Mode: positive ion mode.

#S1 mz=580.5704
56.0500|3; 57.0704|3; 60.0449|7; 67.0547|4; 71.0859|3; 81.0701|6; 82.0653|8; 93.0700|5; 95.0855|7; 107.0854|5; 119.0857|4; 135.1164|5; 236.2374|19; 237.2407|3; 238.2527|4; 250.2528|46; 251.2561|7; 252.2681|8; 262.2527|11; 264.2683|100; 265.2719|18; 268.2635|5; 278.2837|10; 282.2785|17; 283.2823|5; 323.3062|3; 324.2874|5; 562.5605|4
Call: C37H74NO3+; most likely C37H73NO3 as [M+H]+. No structure assigned. Class: Sphingolipids. Elutes at 6.2 min.
Assigned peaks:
- 282.2785 C18H36NO+
- 278.2837 C19H36N+
- 268.2635 C17H34NO+
- 264.2683 C18H34N+
- 262.2527 C18H32N+
- 252.2681 C17H34N+
- 250.2528 C17H32N+
- 236.2374 C16H30N+
- 135.1164 C10H15+
- 119.0857 C9H11+
- 107.0854 C8H11+
- 95.0855 C7H11+
- 93.0700 C7H9+
- 82.0653 C5H8N+
- 81.0701 C6H9+
- 67.0547 C5H7+
- 60.0449 C2H6NO+

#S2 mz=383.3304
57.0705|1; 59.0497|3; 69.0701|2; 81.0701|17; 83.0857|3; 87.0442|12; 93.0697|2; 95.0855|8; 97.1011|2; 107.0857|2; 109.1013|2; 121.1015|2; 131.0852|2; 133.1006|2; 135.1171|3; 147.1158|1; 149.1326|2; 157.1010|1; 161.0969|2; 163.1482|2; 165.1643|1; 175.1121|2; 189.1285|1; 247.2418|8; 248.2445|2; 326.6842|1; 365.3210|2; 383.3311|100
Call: The ion is C27H43O+. Class: Steroids and steroid derivatives. Elutes at 6.3 min.
Assigned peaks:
- 383.3311 C27H43O+ precursor
- 365.3210 C27H41+ (H2O lost)
- 247.2418 C18H31+ (C9H12O lost)
- 189.1285 C13H17O+ (C14H26 lost)
- 175.1121 C12H15O+
- 165.1643 C12H21+
- 163.1482 C12H19+
- 161.0969 C11H13O+
- 157.1010 C12H13+
- 149.1326 C11H17+
- 147.1158 C11H15+
- 135.1171 C10H15+
- 133.1006 C10H13+
- 131.0852 C10H11+
- 121.1015 C9H13+
- 109.1013 C8H13+
- 107.0857 C8H11+
- 97.1011 C7H13+
- 95.0855 C7H11+
- 93.0697 C7H9+
- 83.0857 C6H11+
- 81.0701 C6H9+
- 69.0701 C5H9+
- 59.0497 C3H7O+
- 57.0705 C4H9+
Chance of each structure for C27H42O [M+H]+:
- 21% 3,5-cholestadien-7-one, CC(C)CCCC(C)C1CCC2C3C(=O)C=C4C=CCCC4(C)C3CCC12C
- 10% Cholest-4,6-Dien-3-One, CC(C)CCCC(C)C1CCC2C3C=CC4=CC(=O)CCC4(C)C3CCC12C
- 69% none of these

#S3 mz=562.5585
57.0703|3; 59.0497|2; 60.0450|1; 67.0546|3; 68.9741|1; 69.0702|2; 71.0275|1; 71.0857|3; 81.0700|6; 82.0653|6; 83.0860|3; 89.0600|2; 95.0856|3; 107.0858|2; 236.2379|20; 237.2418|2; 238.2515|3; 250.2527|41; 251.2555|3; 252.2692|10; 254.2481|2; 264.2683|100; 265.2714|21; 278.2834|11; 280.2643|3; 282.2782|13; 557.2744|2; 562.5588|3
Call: ceramide; Cer 37:1;O2; C37H73NO3; [M+H-H2O]+. Sum composition; the individual chains are not resolved. Elutes at 6.3 min.
Assigned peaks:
- 562.5588 C37H72NO2+ precursor
- 282.2782 C18H36NO+
- 278.2834 C19H36N+
- 264.2683 C18H34N+
- 252.2692 C17H34N+
- 250.2527 C17H32N+
- 236.2379 C16H30N+
- 82.0653 C5H8N+
- 81.0700 C6H9+

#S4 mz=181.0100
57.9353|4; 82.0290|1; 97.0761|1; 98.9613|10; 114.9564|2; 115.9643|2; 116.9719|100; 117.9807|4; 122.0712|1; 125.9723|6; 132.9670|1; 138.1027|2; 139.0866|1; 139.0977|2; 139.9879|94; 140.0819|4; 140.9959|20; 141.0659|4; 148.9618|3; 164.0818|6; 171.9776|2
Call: Not annotated. Elutes at 6.3 min.

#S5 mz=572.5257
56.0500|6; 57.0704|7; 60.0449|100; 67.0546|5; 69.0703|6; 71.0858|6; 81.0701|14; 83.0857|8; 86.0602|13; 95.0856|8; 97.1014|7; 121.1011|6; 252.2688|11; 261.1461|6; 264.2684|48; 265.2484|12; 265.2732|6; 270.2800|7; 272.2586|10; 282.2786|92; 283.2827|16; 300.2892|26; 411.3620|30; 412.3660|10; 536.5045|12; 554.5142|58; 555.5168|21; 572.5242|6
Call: C34H70NO5+; most likely C34H69NO5 as [M+H]+. No structure assigned. Class: Sphingolipids. Elutes at 6.4 min.
Assigned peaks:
- 572.5242 C34H70NO5+ precursor
- 554.5142 C34H68NO4+ (H2O lost)
- 536.5045 C34H66NO3+ (2 H2O lost)
- 300.2892 C18H38NO2+
- 282.2786 C18H36NO+
- 272.2586 C16H34NO2+
- 270.2800 C17H36NO+
- 264.2684 C18H34N+
- 252.2688 C17H34N+
- 121.1011 C9H13+
- 97.1014 C7H13+
- 95.0856 C7H11+
- 86.0602 C4H8NO+
- 83.0857 C6H11+
- 81.0701 C6H9+
- 71.0858 C5H11+
- 69.0703 C5H9+
- 67.0546 C5H7+
- 60.0449 C2H6NO+
- 57.0704 C4H9+
- 56.0500 C3H6N+

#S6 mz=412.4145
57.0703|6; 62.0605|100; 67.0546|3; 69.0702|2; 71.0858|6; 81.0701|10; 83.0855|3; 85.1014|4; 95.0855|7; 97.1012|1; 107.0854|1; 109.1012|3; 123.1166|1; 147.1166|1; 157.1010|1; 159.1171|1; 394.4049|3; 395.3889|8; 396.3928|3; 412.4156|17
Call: [M+H]+ of NAE 24:0, C26H53NO2 (rule-based lipid annotation). Elutes at 6.4 min.
Assigned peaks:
- 412.4156 C26H54NO2+ precursor
- 395.3889 C26H51O2+ (NH3 lost)
- 95.0855 C7H11+
- 85.1014 C6H13+
- 81.0701 C6H9+
- 71.0858 C5H11+
- 62.0605 C2H8NO+
- 57.0703 C4H9+

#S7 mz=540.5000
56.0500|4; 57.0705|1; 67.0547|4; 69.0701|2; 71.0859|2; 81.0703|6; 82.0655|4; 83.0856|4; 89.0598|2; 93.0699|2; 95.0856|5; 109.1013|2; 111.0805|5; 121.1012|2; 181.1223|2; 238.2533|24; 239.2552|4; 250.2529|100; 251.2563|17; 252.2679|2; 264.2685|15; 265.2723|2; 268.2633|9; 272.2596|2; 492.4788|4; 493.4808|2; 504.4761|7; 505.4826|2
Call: The ion is C33H66NO4+. Elutes at 6.4 min.
Assigned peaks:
- 504.4761 C33H62NO2+ (2 H2O lost)
- 492.4788 C32H62NO2+ (CH4O2 lost)
- 268.2633 C17H34NO+
- 264.2685 C18H34N+
- 250.2529 C17H32N+
- 238.2533 C16H32N+
- 111.0805 C7H11O+
- 95.0856 C7H11+
- 81.0703 C6H9+

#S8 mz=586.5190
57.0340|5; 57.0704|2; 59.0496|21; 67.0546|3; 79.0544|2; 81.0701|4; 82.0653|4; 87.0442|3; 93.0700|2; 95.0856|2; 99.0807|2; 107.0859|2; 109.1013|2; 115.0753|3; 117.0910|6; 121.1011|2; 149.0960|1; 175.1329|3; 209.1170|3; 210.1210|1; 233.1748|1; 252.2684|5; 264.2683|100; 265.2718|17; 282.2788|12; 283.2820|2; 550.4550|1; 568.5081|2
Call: C38H68NO3+; most likely C38H67NO3 as [M+H]+. No structure assigned. Class: Sphingolipids. Elutes at 6.4 min.
Assigned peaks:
- 282.2788 C18H36NO+
- 264.2683 C18H34N+
- 252.2684 C17H34N+
- 117.0910 C6H13O2+
- 82.0653 C5H8N+
- 81.0701 C6H9+
- 59.0496 C3H7O+
- 57.0340 C3H5O+

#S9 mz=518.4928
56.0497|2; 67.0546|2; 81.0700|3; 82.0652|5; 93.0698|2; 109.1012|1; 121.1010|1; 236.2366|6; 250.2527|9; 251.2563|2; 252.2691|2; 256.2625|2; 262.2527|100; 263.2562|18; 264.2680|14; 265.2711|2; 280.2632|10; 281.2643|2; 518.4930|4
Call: C34H64NO2+; most likely C34H65NO3 as [M+H-H2O]+. No structure assigned. Class: Sphingolipids. Elutes at 6.5 min.
Assigned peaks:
- 518.4930 C34H64NO2+ precursor
- 280.2632 C18H34NO+
- 264.2680 C18H34N+
- 262.2527 C18H32N+
- 250.2527 C17H32N+
- 236.2366 C16H30N+
- 82.0652 C5H8N+

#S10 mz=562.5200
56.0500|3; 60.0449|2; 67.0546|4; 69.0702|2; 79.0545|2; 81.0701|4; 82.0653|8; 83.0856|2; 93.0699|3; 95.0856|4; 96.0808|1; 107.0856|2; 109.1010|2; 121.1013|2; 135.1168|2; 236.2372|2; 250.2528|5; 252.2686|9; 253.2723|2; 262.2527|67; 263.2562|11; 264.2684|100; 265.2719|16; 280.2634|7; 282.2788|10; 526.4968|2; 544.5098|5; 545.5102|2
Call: Cer 36:3;O2, C36H67NO3, [M+H]+; ceramide by its class-specific fragments. Sum composition; the individual chains are not resolved. Elutes at 6.5 min.
Assigned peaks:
- 544.5098 C36H66NO2+ (H2O lost)
- 282.2788 C18H36NO+
- 280.2634 C18H34NO+
- 264.2684 C18H34N+
- 262.2527 C18H32N+
- 252.2686 C17H34N+
- 250.2528 C17H32N+
- 82.0653 C5H8N+
- 81.0701 C6H9+

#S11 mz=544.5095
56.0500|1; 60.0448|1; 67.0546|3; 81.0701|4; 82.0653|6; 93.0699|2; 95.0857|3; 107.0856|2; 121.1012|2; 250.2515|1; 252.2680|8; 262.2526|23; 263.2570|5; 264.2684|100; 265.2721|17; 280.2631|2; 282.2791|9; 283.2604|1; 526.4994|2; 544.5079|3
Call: Level 3: Cer 18:1;O2/18:2 | C36H67NO3 | [M+H-H2O]+. Double-bond positions are not determined. Elutes at 6.5 min.
Assigned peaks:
- 544.5079 C36H66NO2+ precursor
- 282.2791 C18H36NO+
- 264.2684 C18H34N+
- 262.2526 C18H32N+
- 252.2680 C17H34N+
- 82.0653 C5H8N+

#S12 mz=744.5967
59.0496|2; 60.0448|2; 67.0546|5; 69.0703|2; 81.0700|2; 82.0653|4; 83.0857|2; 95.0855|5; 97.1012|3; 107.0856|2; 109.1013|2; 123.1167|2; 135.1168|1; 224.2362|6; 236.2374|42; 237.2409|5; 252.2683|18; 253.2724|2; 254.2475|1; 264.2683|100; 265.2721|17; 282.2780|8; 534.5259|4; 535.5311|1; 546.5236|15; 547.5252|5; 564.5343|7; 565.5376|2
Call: C42H82NO9+; most likely C42H81NO9 as [M+H]+. No structure assigned. Class: Sphingolipids. Elutes at 6.5 min.
Assigned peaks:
- 564.5343 C36H70NO3+ (C6H12O6 lost)
- 546.5236 C36H68NO2+ (C6H14O7 lost)
- 282.2780 C18H36NO+
- 264.2683 C18H34N+
- 252.2683 C17H34N+
- 236.2374 C16H30N+
- 224.2362 C15H30N+
- 95.0855 C7H11+
- 67.0546 C5H7+

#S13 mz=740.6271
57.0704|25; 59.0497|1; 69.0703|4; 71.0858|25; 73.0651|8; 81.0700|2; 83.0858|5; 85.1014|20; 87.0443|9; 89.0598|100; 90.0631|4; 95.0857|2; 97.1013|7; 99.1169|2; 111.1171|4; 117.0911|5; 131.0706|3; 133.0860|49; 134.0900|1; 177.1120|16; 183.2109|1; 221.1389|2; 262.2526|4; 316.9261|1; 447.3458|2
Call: C40H86NO10+; most likely C40H82O10 as [M+NH4]+. No structure assigned. Elutes at 6.6 min.
Assigned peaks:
- 117.0911 C6H13O2+
- 111.1171 C8H15+
- 97.1013 C7H13+
- 87.0443 C4H7O2+
- 85.1014 C6H13+
- 83.0858 C6H11+
- 73.0651 C4H9O+
- 71.0858 C5H11+
- 69.0703 C5H9+
- 57.0704 C4H9+
Chance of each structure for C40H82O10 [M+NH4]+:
- 16% CCCCCCCCCCCCCCCCCCCCCCOCCOCCOCCOCCOCCOCCOCCOCCOCCO (in silico)
- 84% none of these

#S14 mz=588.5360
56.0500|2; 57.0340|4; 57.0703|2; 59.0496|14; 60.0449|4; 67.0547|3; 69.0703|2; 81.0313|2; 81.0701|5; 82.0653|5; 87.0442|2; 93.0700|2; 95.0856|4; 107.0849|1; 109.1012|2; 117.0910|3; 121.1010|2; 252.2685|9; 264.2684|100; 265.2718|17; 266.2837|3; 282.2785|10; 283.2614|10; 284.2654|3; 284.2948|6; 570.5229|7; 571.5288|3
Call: C38H70NO3+; most likely C38H69NO3 as [M+H]+. No structure assigned. Class: Sphingolipids. Elutes at 6.6 min.
Assigned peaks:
- 570.5229 C38H68NO2+ (H2O lost)
- 284.2948 C18H38NO+
- 283.2614 C18H35O2+
- 282.2785 C18H36NO+
- 264.2684 C18H34N+
- 252.2685 C17H34N+
- 95.0856 C7H11+
- 82.0653 C5H8N+
- 81.0701 C6H9+
- 60.0449 C2H6NO+
- 59.0496 C3H7O+

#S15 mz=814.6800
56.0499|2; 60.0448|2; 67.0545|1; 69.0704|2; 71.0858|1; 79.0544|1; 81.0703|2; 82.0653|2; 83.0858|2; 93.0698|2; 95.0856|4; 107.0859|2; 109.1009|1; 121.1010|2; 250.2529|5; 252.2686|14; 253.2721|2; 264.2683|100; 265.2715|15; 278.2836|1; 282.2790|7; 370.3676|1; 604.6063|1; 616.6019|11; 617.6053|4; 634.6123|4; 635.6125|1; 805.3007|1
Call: Lipid HexCer 41:1;O3 (C47H91NO9, [M+H]+); chains and positions are not fixed. Elutes at 6.6 min.
Assigned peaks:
- 616.6019 C41H78NO2+ (C6H14O7 lost)
- 282.2790 C18H36NO+
- 264.2683 C18H34N+
- 252.2686 C17H34N+
- 250.2529 C17H32N+

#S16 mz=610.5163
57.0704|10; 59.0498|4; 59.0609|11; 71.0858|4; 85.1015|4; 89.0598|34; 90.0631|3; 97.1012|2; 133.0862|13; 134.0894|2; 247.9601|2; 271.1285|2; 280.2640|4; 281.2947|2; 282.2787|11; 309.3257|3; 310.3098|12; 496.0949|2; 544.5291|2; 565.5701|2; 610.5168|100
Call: Lipid Cer 38:4;O2 (C38H69NO3, [M+Na]+); chains and positions are not fixed. This ion alone may not settle the call. Elutes at 6.6 min.
Assigned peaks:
- 610.5168 C38H69NNaO3+ precursor
- 310.3098 C20H40NO+
- 282.2787 C18H36NO+
- 280.2640 C18H34NO+
- 97.1012 C7H13+
- 85.1015 C6H13+
- 71.0858 C5H11+
- 59.0498 C3H7O+
- 57.0704 C4H9+

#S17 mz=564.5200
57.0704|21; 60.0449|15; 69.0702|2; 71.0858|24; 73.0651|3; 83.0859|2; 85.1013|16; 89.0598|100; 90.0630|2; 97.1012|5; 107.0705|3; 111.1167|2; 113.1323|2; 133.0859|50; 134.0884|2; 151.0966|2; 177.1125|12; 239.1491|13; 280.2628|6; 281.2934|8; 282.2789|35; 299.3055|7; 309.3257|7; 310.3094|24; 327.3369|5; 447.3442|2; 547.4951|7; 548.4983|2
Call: The ion is C32H70NO6+. Class: Organooxygen compounds. Elutes at 6.7 min.
Assigned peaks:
- 547.4951 C32H67O6+ (NH3 lost)
- 310.3094 C20H40NO+
- 282.2789 C18H36NO+
- 280.2628 C18H34NO+
- 239.1491 C10H23O6+
- 97.1012 C7H13+
- 85.1013 C6H13+
- 71.0858 C5H11+
- 57.0704 C4H9+

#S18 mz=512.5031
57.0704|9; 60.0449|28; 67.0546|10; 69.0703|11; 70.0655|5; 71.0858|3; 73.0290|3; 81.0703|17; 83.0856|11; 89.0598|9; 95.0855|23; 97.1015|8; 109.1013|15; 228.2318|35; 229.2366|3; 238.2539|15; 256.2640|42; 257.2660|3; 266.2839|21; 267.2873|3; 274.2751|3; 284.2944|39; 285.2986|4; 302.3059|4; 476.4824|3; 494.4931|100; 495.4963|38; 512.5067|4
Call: C32H66NO3+; most likely C32H65NO3 as [M+H]+. No structure assigned. Class: Sphingolipids. Elutes at 6.7 min.
Assigned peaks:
- 512.5067 C32H66NO3+ precursor
- 494.4931 C32H64NO2+ (H2O lost)
- 302.3059 C18H40NO2+
- 284.2944 C18H38NO+
- 266.2839 C18H36N+
- 256.2640 C16H34NO+
- 238.2539 C16H32N+
- 228.2318 C14H30NO+
- 109.1013 C8H13+
- 97.1015 C7H13+
- 95.0855 C7H11+
- 83.0856 C6H11+
- 81.0703 C6H9+
- 70.0655 C4H8N+
- 69.0703 C5H9+
- 67.0546 C5H7+
- 60.0449 C2H6NO+
- 57.0704 C4H9+

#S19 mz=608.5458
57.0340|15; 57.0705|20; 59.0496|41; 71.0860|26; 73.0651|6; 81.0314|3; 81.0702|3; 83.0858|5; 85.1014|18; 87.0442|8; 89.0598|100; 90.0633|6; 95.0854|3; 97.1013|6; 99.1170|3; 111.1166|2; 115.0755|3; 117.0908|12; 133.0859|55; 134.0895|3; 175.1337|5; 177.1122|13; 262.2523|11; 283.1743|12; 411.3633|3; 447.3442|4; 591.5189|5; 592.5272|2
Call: C34H74NO7+; most likely C34H70O7 as [M+NH4]+. No structure assigned. Elutes at 6.7 min.
Assigned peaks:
- 591.5189 C34H71O7+ (NH3 lost)
- 283.1743 C12H27O7+
- 262.2523 C18H32N+
- 175.1337 C9H19O3+
- 117.0908 C6H13O2+
- 97.1013 C7H13+
- 87.0442 C4H7O2+
- 85.1014 C6H13+
- 83.0858 C6H11+
- 73.0651 C4H9O+
- 71.0860 C5H11+
- 59.0496 C3H7O+
- 57.0705 C4H9+
- 57.0340 C3H5O+
Chance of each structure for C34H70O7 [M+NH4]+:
- 15% CCCCCCCCCCCCCCCCCCCCCCOCCOCCOCCOCCOCCOCCO (in silico)
- 3% CCCCCCCCCCCCCCCCCCCCCOCC(C)OCCOCCOCCOCCOCCO (in silico)
- 3% CCCCCCCCCCCCCCCCCCCCOCC(C)OCC(C)OCCOCCOCCOCCO (in silico)
- 79% none of these

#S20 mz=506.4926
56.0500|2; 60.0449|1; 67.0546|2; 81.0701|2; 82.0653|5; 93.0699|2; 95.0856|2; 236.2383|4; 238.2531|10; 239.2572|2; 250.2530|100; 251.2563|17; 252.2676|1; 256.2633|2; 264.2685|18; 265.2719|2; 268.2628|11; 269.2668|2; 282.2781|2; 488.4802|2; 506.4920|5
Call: C33H64NO2+; most likely C33H65NO3 as [M+H-H2O]+. No structure assigned. Class: Sphingolipids. Elutes at 6.7 min.
Assigned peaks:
- 506.4920 C33H64NO2+ precursor
- 268.2628 C17H34NO+
- 264.2685 C18H34N+
- 250.2530 C17H32N+
- 238.2531 C16H32N+
- 236.2383 C16H30N+
- 82.0653 C5H8N+

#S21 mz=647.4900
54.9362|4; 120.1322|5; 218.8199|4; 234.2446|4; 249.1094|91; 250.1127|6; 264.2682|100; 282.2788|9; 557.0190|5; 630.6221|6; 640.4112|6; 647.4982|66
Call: Not annotated. Elutes at 6.7 min.

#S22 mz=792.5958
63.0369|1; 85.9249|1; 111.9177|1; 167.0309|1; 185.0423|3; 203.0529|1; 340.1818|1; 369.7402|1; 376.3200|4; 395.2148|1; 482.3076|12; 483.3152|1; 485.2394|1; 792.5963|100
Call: C44H83NNaO9+; most likely C44H83NO9 as [M+Na]+. No structure assigned. Class: Sphingolipids. Elutes at 6.8 min.
Assigned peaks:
- 792.5963 C44H83NNaO9+ precursor
- 482.3076 C24H45NNaO7+
- 203.0529 C6H12NaO6+
- 185.0423 C6H10NaO5+
- 167.0309 C6H8NaO4+

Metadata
Source: Homo sapiens
Instrument: Q Exactive
Study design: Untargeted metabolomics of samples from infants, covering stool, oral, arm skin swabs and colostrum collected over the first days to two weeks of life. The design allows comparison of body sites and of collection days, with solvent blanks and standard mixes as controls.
This injection: time: day 2; method: C18 reverse phase, positive ESI, Q Exactive; extract: ethanol-water (9:1)
Tags: SEED, untargeted metabolomics, fecal
